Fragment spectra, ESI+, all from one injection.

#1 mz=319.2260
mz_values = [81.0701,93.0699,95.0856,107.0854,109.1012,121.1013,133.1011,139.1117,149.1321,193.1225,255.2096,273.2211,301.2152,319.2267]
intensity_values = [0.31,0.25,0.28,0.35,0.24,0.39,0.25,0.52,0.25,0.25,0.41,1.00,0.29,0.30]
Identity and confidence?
The ion is C20H31O3+. (p = 1.00). RT = 334 s.
Peak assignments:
  81.0701: C6H9+
  93.0699: C7H9+
  95.0856: C7H11+
  107.0854: C8H11+
  109.1012: C8H13+
  121.1013: C9H13+
  133.1011: C10H13+
  139.1117: C9H15O+
  149.1321: C11H17+
  193.1225: C12H17O2+
  255.2096: C19H27+ loss of CH2O2 + H2O
  273.2211: C19H29O+ loss of CH2O2
  301.2152: C20H29O2+ loss of H2O
  319.2267: C20H31O3+ (precursor)

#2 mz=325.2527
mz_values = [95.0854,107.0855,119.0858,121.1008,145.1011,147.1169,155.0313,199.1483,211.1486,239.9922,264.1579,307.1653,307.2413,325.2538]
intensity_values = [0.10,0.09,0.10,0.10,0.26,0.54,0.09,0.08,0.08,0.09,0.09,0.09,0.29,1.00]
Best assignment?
The ion is C23H33O+. (p = 0.94). RT = 330 s.
Peak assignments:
  95.0854: C7H11+
  107.0855: C8H11+
  119.0858: C9H11+
  121.1008: C9H13+
  145.1011: C11H13+
  147.1169: C11H15+
  199.1483: C15H19+
  211.1486: C16H19+
  307.2413: C23H31+ loss of H2O
  325.2538: C23H33O+ (precursor)

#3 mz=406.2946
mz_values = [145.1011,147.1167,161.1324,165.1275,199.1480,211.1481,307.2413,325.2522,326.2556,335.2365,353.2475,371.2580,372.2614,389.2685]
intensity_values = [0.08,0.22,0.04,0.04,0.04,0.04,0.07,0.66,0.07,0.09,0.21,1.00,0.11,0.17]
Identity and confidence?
The ion is C24H40NO4+. Likely class: Steroids and steroid derivatives. (p = 1.00). RT = 328 s.
Peak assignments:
  145.1011: C11H13+
  147.1167: C11H15+
  165.1275: C11H17O+
  307.2413: C23H31+ loss of CH9NO4
  325.2522: C23H33O+ loss of CH7NO3
  335.2365: C24H31O+ loss of H9NO3
  353.2475: C24H33O2+ loss of 2 H2O + NH3
  371.2580: C24H35O3+ loss of H2O + NH3
  389.2685: C24H37O4+ loss of NH3

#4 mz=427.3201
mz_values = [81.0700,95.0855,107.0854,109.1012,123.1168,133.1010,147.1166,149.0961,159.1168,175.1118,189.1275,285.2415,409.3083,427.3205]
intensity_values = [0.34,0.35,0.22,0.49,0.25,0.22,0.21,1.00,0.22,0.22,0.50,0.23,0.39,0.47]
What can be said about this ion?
The ion is C28H43O3+. (p = 1.00). RT = 332 s.
Peak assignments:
  81.0700: C6H9+
  95.0855: C7H11+
  107.0854: C8H11+
  109.1012: C8H13+
  123.1168: C9H15+
  133.1010: C10H13+
  147.1166: C11H15+
  149.0961: C10H13O+
  159.1168: C12H15+
  175.1118: C12H15O+
  189.1275: C13H17O+
  285.2415: C17H33O3+
  409.3083: C28H41O2+ loss of H2O
  427.3205: C28H43O3+ (precursor)

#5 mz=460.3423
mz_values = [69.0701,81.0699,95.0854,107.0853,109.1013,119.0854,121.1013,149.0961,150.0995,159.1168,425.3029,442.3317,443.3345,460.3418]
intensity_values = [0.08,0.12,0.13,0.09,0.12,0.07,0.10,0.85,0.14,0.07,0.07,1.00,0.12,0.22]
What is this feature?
The ion is C28H46NO4+. (p = 0.99). RT = 333 s.
Peak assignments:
  69.0701: C5H9+
  81.0699: C6H9+
  95.0854: C7H11+
  107.0853: C8H11+
  109.1013: C8H13+
  119.0854: C9H11+
  121.1013: C9H13+
  149.0961: C10H13O+
  159.1168: C12H15+
  442.3317: C28H44NO3+ loss of H2O
  460.3418: C28H46NO4+ (precursor)

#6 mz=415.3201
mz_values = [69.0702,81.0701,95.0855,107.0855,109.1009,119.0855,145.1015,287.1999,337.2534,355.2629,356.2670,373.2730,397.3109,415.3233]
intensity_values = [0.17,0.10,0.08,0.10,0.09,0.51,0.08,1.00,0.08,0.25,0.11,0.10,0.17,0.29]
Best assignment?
The ion is C27H43O3+. Likely class: Steroids and steroid derivatives. (p = 1.00). RT = 332 s.
Peak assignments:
  69.0702: C5H9+
  81.0701: C6H9+
  95.0855: C7H11+
  107.0855: C8H11+
  109.1009: C8H13+
  119.0855: C9H11+
  145.1015: C11H13+
  287.1999: C19H27O2+
  337.2534: C24H33O+ loss of C3H10O2
  355.2629: C24H35O2+ loss of C3H8O
  373.2730: C24H37O3+ loss of C3H6
  397.3109: C27H41O2+ loss of H2O
  415.3233: C27H43O3+ (precursor)

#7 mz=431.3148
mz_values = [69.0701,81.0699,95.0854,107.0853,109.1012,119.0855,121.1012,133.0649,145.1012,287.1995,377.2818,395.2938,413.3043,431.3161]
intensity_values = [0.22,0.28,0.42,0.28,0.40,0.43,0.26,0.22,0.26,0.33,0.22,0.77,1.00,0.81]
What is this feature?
The ion is C27H43O4+. Likely class: Steroids and steroid derivatives. (p = 1.00). RT = 326 s.
Peak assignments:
  69.0701: C5H9+
  81.0699: C6H9+
  95.0854: C7H11+
  107.0853: C8H11+
  109.1012: C8H13+
  119.0855: C9H11+
  121.1012: C9H13+
  133.0649: C9H9O+
  145.1012: C11H13+
  287.1995: C19H27O2+
  395.2938: C27H39O2+ loss of 2 H2O
  413.3043: C27H41O3+ loss of H2O
  431.3161: C27H43O4+ (precursor)

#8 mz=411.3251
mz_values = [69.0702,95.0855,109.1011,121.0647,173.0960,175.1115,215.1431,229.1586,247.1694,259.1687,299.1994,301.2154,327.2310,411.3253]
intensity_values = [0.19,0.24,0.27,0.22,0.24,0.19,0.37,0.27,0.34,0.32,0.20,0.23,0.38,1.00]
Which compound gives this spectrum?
The ion is C28H43O2+. (p = 0.99). RT = 332 s.
Peak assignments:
  69.0702: C5H9+
  95.0855: C7H11+
  109.1011: C8H13+
  121.0647: C8H9O+
  173.0960: C12H13O+
  175.1115: C12H15O+
  215.1431: C15H19O+
  229.1586: C16H21O+
  247.1694: C16H23O2+
  259.1687: C17H23O2+
  299.1994: C20H27O2+
  301.2154: C20H29O2+
  327.2310: C22H31O2+ loss of C6H12
  411.3253: C28H43O2+ (precursor)

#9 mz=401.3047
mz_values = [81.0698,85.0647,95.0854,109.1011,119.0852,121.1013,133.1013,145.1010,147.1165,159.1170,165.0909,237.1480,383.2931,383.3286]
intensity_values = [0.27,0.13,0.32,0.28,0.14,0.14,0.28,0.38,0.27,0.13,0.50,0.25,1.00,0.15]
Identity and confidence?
The ion is C26H41O3+. (p = 1.00). RT = 335 s.
Peak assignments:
  81.0698: C6H9+
  85.0647: C5H9O+
  95.0854: C7H11+
  109.1011: C8H13+
  119.0852: C9H11+
  121.1013: C9H13+
  133.1013: C10H13+
  145.1010: C11H13+
  147.1165: C11H15+
  159.1170: C12H15+
  165.0909: C10H13O2+
  237.1480: C14H21O3+
  383.2931: C26H39O2+ loss of H2O

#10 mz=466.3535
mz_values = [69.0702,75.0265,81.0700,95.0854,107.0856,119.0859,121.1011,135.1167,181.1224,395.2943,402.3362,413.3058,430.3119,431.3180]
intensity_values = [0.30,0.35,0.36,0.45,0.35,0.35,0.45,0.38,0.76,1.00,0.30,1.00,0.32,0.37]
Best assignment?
The ion is C27H48NO5+. (p = 0.98). RT = 334 s.
Peak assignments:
  69.0702: C5H9+
  81.0700: C6H9+
  95.0854: C7H11+
  107.0856: C8H11+
  119.0859: C9H11+
  121.1011: C9H13+
  135.1167: C10H15+
  181.1224: C11H17O2+
  395.2943: C27H39O2+ loss of H9NO3
  402.3362: C26H44NO2+ loss of CH2O2 + H2O
  413.3058: C27H41O3+ loss of 2 H2O + NH3

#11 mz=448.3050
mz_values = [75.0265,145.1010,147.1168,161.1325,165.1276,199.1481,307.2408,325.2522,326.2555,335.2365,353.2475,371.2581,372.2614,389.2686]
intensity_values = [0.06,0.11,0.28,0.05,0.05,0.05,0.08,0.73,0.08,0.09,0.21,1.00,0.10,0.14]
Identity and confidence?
Level 3: related to the [M+NH4]+ ion of 6-acetyloxy-7-ethenyl-1,4a,7-trimethyl-3,4,4b,5,6,8,10,10a-octahydro-2H-phenanthrene-1-carboxylic acid, C=CC1(C)CC2=CCC3C(C)(C(=O)O)CCCC3(C)C2CC1OC(C)=O, with +C4H6O (+70.0419 Da). That gives C26H38O5 ([M+NH4]+). The formula is firmer than the structure. RT = 328 s.
Peak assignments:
  145.1010: C11H13+
  147.1168: C11H15+
  161.1325: C12H17+
  165.1276: C11H17O+
  199.1481: C15H19+
  325.2522: C23H33O+
  353.2475: C24H33O2+ loss of C2H9NO3
  371.2581: C24H35O3+ loss of C2H7NO2

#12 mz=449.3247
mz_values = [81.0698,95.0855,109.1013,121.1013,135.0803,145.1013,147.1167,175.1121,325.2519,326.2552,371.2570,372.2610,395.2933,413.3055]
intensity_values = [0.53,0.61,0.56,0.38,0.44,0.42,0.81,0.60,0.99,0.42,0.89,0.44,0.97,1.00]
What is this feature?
Ion formula probably C27H45O5+. (p = 0.78). RT = 326 s.
Peak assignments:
  81.0698: C6H9+
  95.0855: C7H11+
  109.1013: C8H13+
  121.1013: C9H13+
  135.0803: C9H11O+
  145.1013: C11H13+
  147.1167: C11H15+
  175.1121: C12H15O+
  371.2570: C24H35O3+ loss of C3H10O2
  395.2933: C27H39O2+ loss of 3 H2O
  413.3055: C27H41O3+ loss of 2 H2O

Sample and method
Species: Rattus norvegicus
Instrument: maXis
Preparation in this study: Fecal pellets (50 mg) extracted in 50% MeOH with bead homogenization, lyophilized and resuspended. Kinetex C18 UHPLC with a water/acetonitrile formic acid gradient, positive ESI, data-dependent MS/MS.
Material: feces
Method: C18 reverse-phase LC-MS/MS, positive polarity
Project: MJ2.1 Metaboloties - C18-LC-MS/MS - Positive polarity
Keywords: MJ2.1 metabolites
Repository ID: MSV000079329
